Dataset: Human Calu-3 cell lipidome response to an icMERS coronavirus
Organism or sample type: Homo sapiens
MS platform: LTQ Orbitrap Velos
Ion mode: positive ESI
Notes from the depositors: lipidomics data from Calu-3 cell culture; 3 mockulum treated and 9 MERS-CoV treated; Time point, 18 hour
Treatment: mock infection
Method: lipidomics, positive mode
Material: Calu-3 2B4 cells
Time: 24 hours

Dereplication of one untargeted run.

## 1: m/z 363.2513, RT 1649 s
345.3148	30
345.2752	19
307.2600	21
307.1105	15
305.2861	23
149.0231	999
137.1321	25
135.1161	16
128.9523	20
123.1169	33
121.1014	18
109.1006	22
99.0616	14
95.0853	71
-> Ion C22H35O4+, likely [M+H]+ of C22H34O4; structure open.
Fragment ions: m/z 95.0853 C7H11+ | m/z 149.0231 C8H5O3+

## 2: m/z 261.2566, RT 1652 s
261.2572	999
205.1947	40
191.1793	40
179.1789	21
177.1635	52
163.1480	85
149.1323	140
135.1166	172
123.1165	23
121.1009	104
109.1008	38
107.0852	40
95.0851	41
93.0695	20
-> Ion formula C19H33+; adduct and structure open.
Fragment ions: m/z 93.0695 C7H9+ | m/z 95.0851 C7H11+ | m/z 107.0852 C8H11+ | m/z 109.1008 C8H13+ | m/z 121.1009 C9H13+ | m/z 123.1165 C9H15+ | m/z 135.1166 C10H15+ | m/z 149.1323 C11H17+ | m/z 163.1480 C12H19+ (loss of C7H14) | m/z 177.1635 C13H21+ (loss of C6H12) | m/z 179.1789 C13H23+ (loss of C6H10) | m/z 191.1793 C14H23+ (loss of C5H10) | m/z 205.1947 C15H25+ (loss of C4H8) | m/z 261.2572 precursor

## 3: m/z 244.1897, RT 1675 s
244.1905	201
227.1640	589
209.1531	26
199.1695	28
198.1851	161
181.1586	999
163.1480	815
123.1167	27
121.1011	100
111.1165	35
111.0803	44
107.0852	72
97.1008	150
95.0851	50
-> Ion formula C13H26NO3+; adduct and structure open.
Fragment ions: m/z 95.0851 C7H11+ | m/z 97.1008 C7H13+ | m/z 107.0852 C8H11+ | m/z 111.0803 C7H11O+ | m/z 121.1011 C9H13+ | m/z 163.1480 C12H19+ (loss of CH7NO3) | m/z 181.1586 C12H21O+ (loss of CH5NO2) | m/z 198.1851 C12H24NO+ (loss of CH2O2) | m/z 227.1640 C13H23O3+ (loss of NH3) | m/z 244.1905 precursor

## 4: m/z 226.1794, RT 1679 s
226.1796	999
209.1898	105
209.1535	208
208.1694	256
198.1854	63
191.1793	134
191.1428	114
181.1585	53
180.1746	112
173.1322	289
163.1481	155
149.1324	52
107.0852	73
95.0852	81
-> Ion formula C13H24NO2+; adduct and structure open.
Fragment ions: m/z 95.0852 C7H11+ | m/z 107.0852 C8H11+ | m/z 149.1324 C11H17+ (loss of C2H7NO2) | m/z 163.1481 C12H19+ (loss of CH5NO2) | m/z 173.1322 C13H17+ (loss of 2 H2O + NH3) | m/z 180.1746 C12H22N+ (loss of CH2O2) | m/z 181.1585 C12H21O+ (loss of CH3NO) | m/z 191.1428 C13H19O+ (loss of H2O + NH3) | m/z 198.1854 C12H24NO+ (loss of CO) | m/z 208.1694 C13H22NO+ (loss of H2O) | m/z 209.1535 C13H21O2+ (loss of NH3) | m/z 226.1796 precursor

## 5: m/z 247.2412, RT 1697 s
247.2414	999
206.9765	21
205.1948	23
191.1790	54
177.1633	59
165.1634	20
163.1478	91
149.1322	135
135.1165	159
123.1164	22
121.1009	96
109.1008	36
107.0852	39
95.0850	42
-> Ion formula C18H31+; adduct and structure open.
Fragment ions: m/z 95.0850 C7H11+ | m/z 107.0852 C8H11+ | m/z 109.1008 C8H13+ | m/z 121.1009 C9H13+ | m/z 123.1164 C9H15+ | m/z 135.1165 C10H15+ | m/z 149.1322 C11H17+ (loss of C7H14) | m/z 163.1478 C12H19+ (loss of C6H12) | m/z 165.1634 C12H21+ (loss of C6H10) | m/z 177.1633 C13H21+ (loss of C5H10) | m/z 191.1790 C14H23+ (loss of C4H8) | m/z 205.1948 C15H25+ (loss of C3H6) | m/z 247.2414 precursor

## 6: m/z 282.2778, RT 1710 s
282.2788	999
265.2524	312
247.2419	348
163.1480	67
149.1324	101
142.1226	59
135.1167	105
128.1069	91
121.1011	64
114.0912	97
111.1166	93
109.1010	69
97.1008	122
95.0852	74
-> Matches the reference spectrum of FA 18:1 amide: C18H35NO, ion [M+H]+.
Fragment ions: m/z 95.0852 C7H11+ | m/z 97.1008 C7H13+ | m/z 109.1010 C8H13+ | m/z 111.1166 C8H15+ | m/z 114.0912 C6H12NO+ | m/z 121.1011 C9H13+ | m/z 128.1069 C7H14NO+ | m/z 135.1167 C10H15+ | m/z 142.1226 C8H16NO+ | m/z 149.1324 C11H17+ | m/z 247.2419 C18H31+ (loss of H2O + NH3) | m/z 265.2524 C18H33O+ (loss of NH3) | m/z 282.2788 precursor

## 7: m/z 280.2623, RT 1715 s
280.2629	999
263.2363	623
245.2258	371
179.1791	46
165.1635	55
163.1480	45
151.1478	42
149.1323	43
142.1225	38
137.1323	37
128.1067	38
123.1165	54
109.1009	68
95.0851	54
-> Ion formula C18H34NO+; adduct and structure open.
Fragment ions: m/z 95.0851 C7H11+ | m/z 109.1009 C8H13+ | m/z 123.1165 C9H15+ | m/z 128.1067 C7H14NO+ | m/z 137.1323 C10H17+ | m/z 142.1225 C8H16NO+ | m/z 149.1323 C11H17+ | m/z 151.1478 C11H19+ | m/z 163.1480 C12H19+ | m/z 165.1635 C12H21+ | m/z 179.1791 C13H23+ | m/z 245.2258 C18H29+ (loss of H2O + NH3) | m/z 263.2363 C18H31O+ (loss of NH3) | m/z 280.2629 precursor

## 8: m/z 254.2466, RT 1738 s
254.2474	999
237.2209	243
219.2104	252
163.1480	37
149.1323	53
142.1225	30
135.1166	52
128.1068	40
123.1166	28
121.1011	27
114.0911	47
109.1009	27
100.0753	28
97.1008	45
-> Ion C16H32NO+, likely [M+H]+ of C16H31NO; structure open.
Fragment ions: m/z 97.1008 C7H13+ | m/z 100.0753 C5H10NO+ | m/z 109.1009 C8H13+ | m/z 114.0911 C6H12NO+ | m/z 121.1011 C9H13+ | m/z 123.1166 C9H15+ | m/z 128.1068 C7H14NO+ | m/z 135.1166 C10H15+ | m/z 142.1225 C8H16NO+ | m/z 219.2104 C16H27+ (loss of H2O + NH3) | m/z 237.2209 C16H29O+ (loss of NH3) | m/z 254.2474 precursor

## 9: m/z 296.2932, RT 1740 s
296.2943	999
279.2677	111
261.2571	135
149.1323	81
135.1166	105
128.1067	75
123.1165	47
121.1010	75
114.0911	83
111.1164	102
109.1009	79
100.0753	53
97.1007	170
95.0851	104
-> Ion formula C19H38NO+; adduct and structure open.
Fragment ions: m/z 95.0851 C7H11+ | m/z 97.1007 C7H13+ | m/z 100.0753 C5H10NO+ | m/z 109.1009 C8H13+ | m/z 111.1164 C8H15+ | m/z 114.0911 C6H12NO+ | m/z 121.1010 C9H13+ | m/z 123.1165 C9H15+ | m/z 128.1067 C7H14NO+ | m/z 135.1166 C10H15+ | m/z 149.1323 C11H17+ | m/z 261.2571 C19H33+ (loss of H2O + NH3) | m/z 279.2677 C19H35O+ (loss of NH3) | m/z 296.2943 precursor

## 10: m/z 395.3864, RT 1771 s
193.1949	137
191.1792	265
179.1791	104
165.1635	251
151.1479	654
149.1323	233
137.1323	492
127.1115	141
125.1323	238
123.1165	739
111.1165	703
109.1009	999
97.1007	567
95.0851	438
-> Ion C26H51O2+, likely [M+H]+ of C26H50O2; structure open.
Fragment ions: m/z 95.0851 C7H11+ | m/z 97.1007 C7H13+ | m/z 109.1009 C8H13+ | m/z 111.1165 C8H15+ | m/z 123.1165 C9H15+ | m/z 125.1323 C9H17+ | m/z 127.1115 C8H15O+ | m/z 137.1323 C10H17+ | m/z 149.1323 C11H17+ | m/z 151.1479 C11H19+ | m/z 165.1635 C12H21+ | m/z 179.1791 C13H23+ | m/z 191.1792 C14H23+ | m/z 193.1949 C14H25+

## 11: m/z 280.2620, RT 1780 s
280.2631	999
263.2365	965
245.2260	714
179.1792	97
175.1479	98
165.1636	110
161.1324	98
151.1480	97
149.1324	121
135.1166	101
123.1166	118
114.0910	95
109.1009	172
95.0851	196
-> Ion formula C18H34NO+; adduct and structure open.
Fragment ions: m/z 95.0851 C7H11+ | m/z 109.1009 C8H13+ | m/z 114.0910 C6H12NO+ | m/z 123.1166 C9H15+ | m/z 135.1166 C10H15+ | m/z 149.1324 C11H17+ | m/z 151.1480 C11H19+ | m/z 165.1636 C12H21+ | m/z 179.1792 C13H23+ | m/z 245.2260 C18H29+ (loss of H2O + NH3) | m/z 263.2365 C18H31O+ (loss of NH3) | m/z 280.2631 precursor

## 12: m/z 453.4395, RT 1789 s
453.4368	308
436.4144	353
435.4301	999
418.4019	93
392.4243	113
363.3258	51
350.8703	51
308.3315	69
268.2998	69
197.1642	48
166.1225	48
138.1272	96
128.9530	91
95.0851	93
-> Ion C28H57N2O2+, likely [M+H]+ of C28H56N2O2; structure open.
Chance of each structure for C28H56N2O2 [M+H]+: octacosanediamide, NC(=O)CCCCCCCCCCCCCCCCCCCCCCCCCCC(N)=O, p=0.49 | N'-octadecyldecanediamide, CCCCCCCCCCCCCCCCCCNC(=O)CCCCCCCCC(N)=O, p=0.05 | something else, p=0.46
Fragment ions: m/z 95.0851 C7H11+ | m/z 138.1272 C9H16N+ | m/z 166.1225 C10H16NO+ | m/z 197.1642 C11H21N2O+ | m/z 268.2998 C18H38N+ | m/z 308.3315 C21H42N+ | m/z 392.4243 C27H54N+ (loss of CH3NO2) | m/z 418.4019 C28H52NO+ (loss of H2O + NH3) | m/z 435.4301 C28H55N2O+ (loss of H2O) | m/z 436.4144 C28H54NO2+ (loss of NH3) | m/z 453.4368 precursor

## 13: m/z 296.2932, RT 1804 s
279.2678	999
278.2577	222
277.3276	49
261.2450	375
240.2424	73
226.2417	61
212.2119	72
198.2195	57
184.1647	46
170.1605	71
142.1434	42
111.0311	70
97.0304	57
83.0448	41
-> Ion formula C19H38NO+; adduct and structure open.
Fragment ions: m/z 279.2678 C19H35O+ (loss of NH3)

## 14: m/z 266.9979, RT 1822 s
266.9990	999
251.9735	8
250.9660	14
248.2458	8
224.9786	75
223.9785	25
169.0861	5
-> Not annotated.

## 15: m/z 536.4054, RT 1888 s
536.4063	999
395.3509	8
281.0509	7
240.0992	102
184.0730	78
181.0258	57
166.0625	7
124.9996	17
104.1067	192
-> Ion C28H59NO6P+, likely [M+H]+ of C28H58NO6P; structure open.
Fragment ions: m/z 104.1067 C5H14NO+ | m/z 124.9996 C2H6O4P+ | m/z 181.0258 C5H10O5P+ | m/z 184.0730 C5H15NO4P+ | m/z 240.0992 C8H19NO5P+ | m/z 395.3509 C25H47O3+ | m/z 536.4063 precursor

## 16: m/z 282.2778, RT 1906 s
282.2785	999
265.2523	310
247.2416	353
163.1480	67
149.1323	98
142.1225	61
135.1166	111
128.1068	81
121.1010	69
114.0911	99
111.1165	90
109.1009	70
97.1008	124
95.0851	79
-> [M+H]+ of FA 18:1 amide, C18H35NO; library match, given at the level the spectrum supports. Double-bond position and branching are not determined.
Fragment ions: m/z 95.0851 C7H11+ | m/z 97.1008 C7H13+ | m/z 109.1009 C8H13+ | m/z 111.1165 C8H15+ | m/z 114.0911 C6H12NO+ | m/z 121.1010 C9H13+ | m/z 128.1068 C7H14NO+ | m/z 135.1166 C10H15+ | m/z 142.1225 C8H16NO+ | m/z 149.1323 C11H17+ | m/z 247.2416 C18H31+ (loss of H2O + NH3) | m/z 265.2523 C18H33O+ (loss of NH3) | m/z 282.2785 precursor

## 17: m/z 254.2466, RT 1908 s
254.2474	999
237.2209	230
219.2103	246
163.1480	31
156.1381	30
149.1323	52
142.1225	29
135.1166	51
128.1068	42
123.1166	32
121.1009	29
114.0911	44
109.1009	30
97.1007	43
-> Ion C16H32NO+, likely [M+H]+ of C16H31NO; structure open.
Fragment ions: m/z 97.1007 C7H13+ | m/z 109.1009 C8H13+ | m/z 114.0911 C6H12NO+ | m/z 121.1009 C9H13+ | m/z 123.1166 C9H15+ | m/z 128.1068 C7H14NO+ | m/z 135.1166 C10H15+ | m/z 142.1225 C8H16NO+ | m/z 156.1381 C9H18NO+ (loss of C7H14) | m/z 219.2103 C16H27+ (loss of H2O + NH3) | m/z 237.2209 C16H29O+ (loss of NH3) | m/z 254.2474 precursor

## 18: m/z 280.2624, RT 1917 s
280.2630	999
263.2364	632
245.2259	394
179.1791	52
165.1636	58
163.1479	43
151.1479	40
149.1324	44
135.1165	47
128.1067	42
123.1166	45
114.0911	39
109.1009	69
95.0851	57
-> Ion formula C18H34NO+; adduct and structure open.
Fragment ions: m/z 95.0851 C7H11+ | m/z 109.1009 C8H13+ | m/z 114.0911 C6H12NO+ | m/z 123.1166 C9H15+ | m/z 128.1067 C7H14NO+ | m/z 135.1165 C10H15+ | m/z 149.1324 C11H17+ | m/z 151.1479 C11H19+ | m/z 163.1479 C12H19+ | m/z 165.1636 C12H21+ | m/z 179.1791 C13H23+ | m/z 245.2259 C18H29+ (loss of H2O + NH3) | m/z 263.2364 C18H31O+ (loss of NH3) | m/z 280.2630 precursor

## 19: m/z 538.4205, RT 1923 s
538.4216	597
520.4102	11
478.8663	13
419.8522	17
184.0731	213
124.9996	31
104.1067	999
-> Ion formula C28H61NO6P+; adduct and structure open.
Fragment ions: m/z 104.1067 C5H14NO+ | m/z 184.0731 C5H15NO4P+ | m/z 538.4216 precursor

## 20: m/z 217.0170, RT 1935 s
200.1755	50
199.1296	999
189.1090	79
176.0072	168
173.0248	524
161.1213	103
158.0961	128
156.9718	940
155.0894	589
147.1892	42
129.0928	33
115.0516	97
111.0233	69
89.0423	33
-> No annotation.

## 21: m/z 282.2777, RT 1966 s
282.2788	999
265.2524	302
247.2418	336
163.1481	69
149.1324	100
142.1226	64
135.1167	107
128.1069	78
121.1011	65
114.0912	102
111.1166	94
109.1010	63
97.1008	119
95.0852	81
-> [M+H]+ of FA 18:1 amide, C18H35NO; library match, given at the level the spectrum supports.
Fragment ions: m/z 95.0852 C7H11+ | m/z 97.1008 C7H13+ | m/z 109.1010 C8H13+ | m/z 111.1166 C8H15+ | m/z 114.0912 C6H12NO+ | m/z 121.1011 C9H13+ | m/z 128.1069 C7H14NO+ | m/z 135.1167 C10H15+ | m/z 142.1226 C8H16NO+ | m/z 149.1324 C11H17+ | m/z 247.2418 C18H31+ (loss of H2O + NH3) | m/z 265.2524 C18H33O+ (loss of NH3) | m/z 282.2788 precursor

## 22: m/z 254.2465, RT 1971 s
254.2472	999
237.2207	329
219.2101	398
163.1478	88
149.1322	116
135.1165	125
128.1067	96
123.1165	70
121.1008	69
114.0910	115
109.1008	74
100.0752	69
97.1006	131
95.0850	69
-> Ion C16H32NO+, likely [M+H]+ of C16H31NO; structure open. Likely class: Fatty Acyls.
Fragment ions: m/z 95.0850 C7H11+ | m/z 97.1006 C7H13+ | m/z 100.0752 C5H10NO+ | m/z 109.1008 C8H13+ | m/z 114.0910 C6H12NO+ | m/z 121.1008 C9H13+ | m/z 123.1165 C9H15+ | m/z 128.1067 C7H14NO+ | m/z 135.1165 C10H15+ | m/z 219.2101 C16H27+ (loss of H2O + NH3) | m/z 237.2207 C16H29O+ (loss of NH3) | m/z 254.2472 precursor

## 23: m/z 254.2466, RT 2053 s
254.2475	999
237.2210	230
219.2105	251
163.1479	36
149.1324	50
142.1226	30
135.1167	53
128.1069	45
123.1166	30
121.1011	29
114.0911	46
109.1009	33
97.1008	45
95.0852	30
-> Ion C16H32NO+, likely [M+H]+ of C16H31NO; structure open.
Fragment ions: m/z 95.0852 C7H11+ | m/z 97.1008 C7H13+ | m/z 109.1009 C8H13+ | m/z 114.0911 C6H12NO+ | m/z 121.1011 C9H13+ | m/z 123.1166 C9H15+ | m/z 128.1069 C7H14NO+ | m/z 135.1167 C10H15+ | m/z 142.1226 C8H16NO+ | m/z 219.2105 C16H27+ (loss of H2O + NH3) | m/z 237.2210 C16H29O+ (loss of NH3) | m/z 254.2475 precursor

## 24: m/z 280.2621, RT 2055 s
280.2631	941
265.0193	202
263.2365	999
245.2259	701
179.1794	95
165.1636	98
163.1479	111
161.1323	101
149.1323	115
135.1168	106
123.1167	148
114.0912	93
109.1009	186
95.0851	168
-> Ion formula C18H34NO+; adduct and structure open.
Fragment ions: m/z 95.0851 C7H11+ | m/z 109.1009 C8H13+ | m/z 114.0912 C6H12NO+ | m/z 123.1167 C9H15+ | m/z 135.1168 C10H15+ | m/z 149.1323 C11H17+ | m/z 163.1479 C12H19+ | m/z 165.1636 C12H21+ | m/z 179.1794 C13H23+ | m/z 245.2259 C18H29+ (loss of H2O + NH3) | m/z 263.2365 C18H31O+ (loss of NH3) | m/z 280.2631 precursor

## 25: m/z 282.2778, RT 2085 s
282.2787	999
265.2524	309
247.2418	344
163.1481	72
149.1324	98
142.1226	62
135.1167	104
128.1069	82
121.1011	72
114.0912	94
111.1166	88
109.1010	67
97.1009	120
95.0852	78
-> FA 18:1 amide, C18H35NO, [M+H]+ (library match).
Fragment ions: m/z 95.0852 C7H11+ | m/z 97.1009 C7H13+ | m/z 109.1010 C8H13+ | m/z 111.1166 C8H15+ | m/z 114.0912 C6H12NO+ | m/z 121.1011 C9H13+ | m/z 128.1069 C7H14NO+ | m/z 135.1167 C10H15+ | m/z 142.1226 C8H16NO+ | m/z 149.1324 C11H17+ | m/z 247.2418 C18H31+ (loss of H2O + NH3) | m/z 265.2524 C18H33O+ (loss of NH3) | m/z 282.2787 precursor

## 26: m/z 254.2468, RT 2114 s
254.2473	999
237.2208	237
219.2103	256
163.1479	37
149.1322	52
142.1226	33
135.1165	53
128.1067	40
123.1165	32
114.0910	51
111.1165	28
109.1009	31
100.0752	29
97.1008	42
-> Ion C16H32NO+, likely [M+H]+ of C16H31NO; structure open.
Fragment ions: m/z 97.1008 C7H13+ | m/z 100.0752 C5H10NO+ | m/z 109.1009 C8H13+ | m/z 111.1165 C8H15+ | m/z 114.0910 C6H12NO+ | m/z 123.1165 C9H15+ | m/z 128.1067 C7H14NO+ | m/z 135.1165 C10H15+ | m/z 142.1226 C8H16NO+ | m/z 219.2103 C16H27+ (loss of H2O + NH3) | m/z 237.2208 C16H29O+ (loss of NH3) | m/z 254.2473 precursor

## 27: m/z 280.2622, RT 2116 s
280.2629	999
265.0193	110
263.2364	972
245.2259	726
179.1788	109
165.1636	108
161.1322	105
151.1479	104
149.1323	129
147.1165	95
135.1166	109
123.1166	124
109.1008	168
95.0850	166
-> Ion formula C18H34NO+; adduct and structure open.
Fragment ions: m/z 95.0850 C7H11+ | m/z 109.1008 C8H13+ | m/z 123.1166 C9H15+ | m/z 135.1166 C10H15+ | m/z 147.1165 C11H15+ | m/z 149.1323 C11H17+ | m/z 151.1479 C11H19+ | m/z 165.1636 C12H21+ | m/z 179.1788 C13H23+ | m/z 245.2259 C18H29+ (loss of H2O + NH3) | m/z 263.2364 C18H31O+ (loss of NH3) | m/z 280.2629 precursor

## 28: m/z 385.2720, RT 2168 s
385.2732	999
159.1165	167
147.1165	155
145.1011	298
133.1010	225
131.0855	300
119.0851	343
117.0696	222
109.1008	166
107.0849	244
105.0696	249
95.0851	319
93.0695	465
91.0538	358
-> Ion formula C25H37O3+; adduct and structure open.
Fragment ions: m/z 91.0538 C7H7+ | m/z 93.0695 C7H9+ | m/z 95.0851 C7H11+ | m/z 105.0696 C8H9+ | m/z 107.0849 C8H11+ | m/z 109.1008 C8H13+ | m/z 117.0696 C9H9+ | m/z 119.0851 C9H11+ | m/z 131.0855 C10H11+ | m/z 133.1010 C10H13+ | m/z 145.1011 C11H13+ | m/z 147.1165 C11H15+ | m/z 159.1165 C12H15+ | m/z 385.2732 precursor

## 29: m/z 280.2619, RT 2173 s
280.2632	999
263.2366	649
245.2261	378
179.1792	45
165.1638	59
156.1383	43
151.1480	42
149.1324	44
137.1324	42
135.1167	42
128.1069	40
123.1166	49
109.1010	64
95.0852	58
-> Ion formula C18H34NO+; adduct and structure open. Likely class: Fatty Acyls.
Fragment ions: m/z 95.0852 C7H11+ | m/z 109.1010 C8H13+ | m/z 123.1166 C9H15+ | m/z 128.1069 C7H14NO+ | m/z 135.1167 C10H15+ | m/z 137.1324 C10H17+ | m/z 149.1324 C11H17+ | m/z 151.1480 C11H19+ | m/z 156.1383 C9H18NO+ | m/z 165.1638 C12H21+ | m/z 179.1792 C13H23+ | m/z 245.2261 C18H29+ (loss of H2O + NH3) | m/z 263.2366 C18H31O+ (loss of NH3) | m/z 280.2632 precursor

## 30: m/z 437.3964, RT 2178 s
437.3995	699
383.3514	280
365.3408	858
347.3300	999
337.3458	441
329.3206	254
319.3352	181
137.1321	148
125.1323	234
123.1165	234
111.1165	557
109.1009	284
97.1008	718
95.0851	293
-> Best ion formula, uncertain: C28H53O3+.
Fragment ions: m/z 95.0851 C7H11+ | m/z 97.1008 C7H13+ | m/z 109.1009 C8H13+ | m/z 111.1165 C8H15+ | m/z 123.1165 C9H15+ | m/z 125.1323 C9H17+ | m/z 137.1321 C10H17+ | m/z 319.3352 C23H43+ | m/z 337.3458 C23H45O+ | m/z 347.3300 C24H43O+ (loss of C4H10O2) | m/z 365.3408 C24H45O2+ (loss of C4H8O) | m/z 383.3514 C24H47O3+ (loss of C4H6) | m/z 437.3995 precursor

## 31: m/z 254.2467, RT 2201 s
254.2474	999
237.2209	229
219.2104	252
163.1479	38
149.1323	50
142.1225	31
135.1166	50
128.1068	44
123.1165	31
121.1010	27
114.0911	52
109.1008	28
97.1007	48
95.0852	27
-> Ion C16H32NO+, likely [M+H]+ of C16H31NO; structure open.
Fragment ions: m/z 95.0852 C7H11+ | m/z 97.1007 C7H13+ | m/z 109.1008 C8H13+ | m/z 114.0911 C6H12NO+ | m/z 121.1010 C9H13+ | m/z 123.1165 C9H15+ | m/z 128.1068 C7H14NO+ | m/z 135.1166 C10H15+ | m/z 142.1225 C8H16NO+ | m/z 219.2104 C16H27+ (loss of H2O + NH3) | m/z 237.2209 C16H29O+ (loss of NH3) | m/z 254.2474 precursor

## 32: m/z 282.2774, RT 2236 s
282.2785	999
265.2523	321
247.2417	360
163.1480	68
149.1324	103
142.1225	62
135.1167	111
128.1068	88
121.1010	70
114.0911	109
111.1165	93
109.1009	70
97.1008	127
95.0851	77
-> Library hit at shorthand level: FA 18:1 amide | C18H35NO | [M+H]+. The chain is known only by its carbons and double bonds.
Fragment ions: m/z 95.0851 C7H11+ | m/z 97.1008 C7H13+ | m/z 109.1009 C8H13+ | m/z 111.1165 C8H15+ | m/z 114.0911 C6H12NO+ | m/z 121.1010 C9H13+ | m/z 128.1068 C7H14NO+ | m/z 135.1167 C10H15+ | m/z 142.1225 C8H16NO+ | m/z 149.1324 C11H17+ | m/z 247.2417 C18H31+ (loss of H2O + NH3) | m/z 265.2523 C18H33O+ (loss of NH3) | m/z 282.2785 precursor

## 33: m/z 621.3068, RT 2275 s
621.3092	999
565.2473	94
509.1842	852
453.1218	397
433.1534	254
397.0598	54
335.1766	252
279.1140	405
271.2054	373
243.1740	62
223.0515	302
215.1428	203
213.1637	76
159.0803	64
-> Ion C33H51O7P2+, likely [M+H]+ of C33H50O7P2; structure open.
Chance of each structure for C33H50O7P2 [M+H]+: CC(C)(C)c1ccc(OP2OCC3(CO2)COP(=O)(Oc2ccc(C(C)(C)C)cc2C(C)(C)C)OC3)c(C(C)(C)C)c1, p=0.30 | CC(C)(C)c1ccc(OP2(=O)OCC3(CO2)COP(=O)(c2ccc(C(C)(C)C)cc2C(C)(C)C)OC3)c(C(C)(C)C)c1 (in silico), p=0.04 | something else, p=0.66
Fragment ions: m/z 159.0803 C11H11O+ | m/z 213.1637 C16H21+ | m/z 215.1428 C15H19O+ | m/z 223.0515 C11H12O3P+ | m/z 243.1740 C17H23O+ | m/z 271.2054 C19H27O+ | m/z 279.1140 C15H20O3P+ | m/z 335.1766 C19H28O3P+ | m/z 397.0598 C17H19O7P2+ | m/z 433.1534 C19H31O7P2+ | m/z 453.1218 C21H27O7P2+ | m/z 509.1842 C25H35O7P2+ | m/z 565.2473 C29H43O7P2+ (loss of C4H8) | m/z 621.3092 precursor
